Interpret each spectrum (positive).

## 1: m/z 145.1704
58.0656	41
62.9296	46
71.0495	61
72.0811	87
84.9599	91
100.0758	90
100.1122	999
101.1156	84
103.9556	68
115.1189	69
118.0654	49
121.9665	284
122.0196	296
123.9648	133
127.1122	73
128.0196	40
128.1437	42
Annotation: C8H21N2+; most likely C8H20N2 as [M+H]+. No structure assigned. Likely class: Organonitrogen compounds. Estimated probability 0.91. Observed at 157 s.
Peaks: 58.0656: C3H8N+ loss of C5H13N; 72.0811: C4H10N+ loss of C4H11N; 100.1122: C6H14N+ loss of C2H7N; 128.1437: C8H18N+ loss of NH3
Candidates for C8H20N2 [M+H]+, with the chance of each: N,N'-diethylbutane-1,4-diamine, CCNCCCCNCC, p=32%; not listed, p=68%

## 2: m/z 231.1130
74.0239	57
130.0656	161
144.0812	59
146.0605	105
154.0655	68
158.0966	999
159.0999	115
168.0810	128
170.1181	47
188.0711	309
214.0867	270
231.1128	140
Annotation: C13H14N2O2, seen as [M+H]+. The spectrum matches Tetrahydroharman-3-carboxylic acid, CC1NC(C(=O)O)Cc2c1[nH]c1ccccc21 (MSI level 2). Class: Alkaloids and derivatives > Harmala alkaloids. Observed at 137 s.
Peaks: 74.0239: C2H4NO2+; 130.0656: C9H8N+ indolylmethyl (quinolinium); 144.0812: C10H10N+ loss of C3H5NO2; 146.0605: C9H8NO+ loss of C4H7NO; 154.0655: C11H8N+ loss of C2H7NO2; 158.0966: C11H12N+ loss of C2H3NO2; 168.0810: C12H10N+ loss of CH5NO2; 188.0711: C11H10NO2+ loss of C2H5N; 214.0867: C13H12NO2+ loss of NH3; 231.1128: C13H15N2O2+ precursor

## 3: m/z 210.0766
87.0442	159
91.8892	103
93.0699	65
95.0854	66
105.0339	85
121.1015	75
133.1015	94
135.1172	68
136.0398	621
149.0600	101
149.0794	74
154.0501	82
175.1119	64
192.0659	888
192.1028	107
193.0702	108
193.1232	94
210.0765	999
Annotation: C10H12NO4+; most likely C10H11NO4 as [M+H]+. No structure assigned. Estimated probability 0.81. Observed at 160 s.
Peaks: 87.0442: C4H7O2+; 93.0699: C7H9+; 95.0854: C7H11+; 105.0339: C7H5O+; 136.0398: C7H6NO2+ loss of C3H6O2; 149.0600: C9H9O2+ loss of CH3NO2; 154.0501: C7H8NO3+ loss of C3H4O; 192.0659: C10H10NO3+ loss of H2O; 210.0765: C10H12NO4+ precursor
Candidates for C10H11NO4 [M+H]+, with the chance of each: 2-hydroxy-5-(propanoylamino)benzoic acid, CCC(=O)Nc1ccc(O)c(C(=O)O)c1, p=21%; 2-hydroxy-3-(propanoylamino)benzoic acid, CCC(=O)Nc1cccc(C(=O)O)c1O, p=4%; not listed, p=75%

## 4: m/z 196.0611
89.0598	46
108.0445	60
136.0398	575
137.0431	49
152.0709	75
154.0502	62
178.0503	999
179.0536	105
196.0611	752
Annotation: Composition C9H10NO4+; not identified further. Estimated probability 1.00. Observed at 138 s.
Peaks: 108.0445: C6H6NO+ loss of C3H4O3; 136.0398: C7H6NO2+ loss of C2H4O2; 152.0709: C8H10NO2+ loss of CO2; 154.0502: C7H8NO3+ loss of C2H2O; 178.0503: C9H8NO3+ loss of H2O; 196.0611: C9H10NO4+ precursor

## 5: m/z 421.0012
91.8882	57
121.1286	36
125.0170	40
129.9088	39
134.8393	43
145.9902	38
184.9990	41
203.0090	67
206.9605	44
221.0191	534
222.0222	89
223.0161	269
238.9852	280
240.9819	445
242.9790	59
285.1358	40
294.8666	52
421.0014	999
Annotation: Not annotated. Observed at 143 s.

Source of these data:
Organism or sample type: Homo sapiens
Instrument: Q Exactive
Preparation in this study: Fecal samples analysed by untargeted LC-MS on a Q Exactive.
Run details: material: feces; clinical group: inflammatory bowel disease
Dataset: IBD Stool Samples Metabolomics
Tags: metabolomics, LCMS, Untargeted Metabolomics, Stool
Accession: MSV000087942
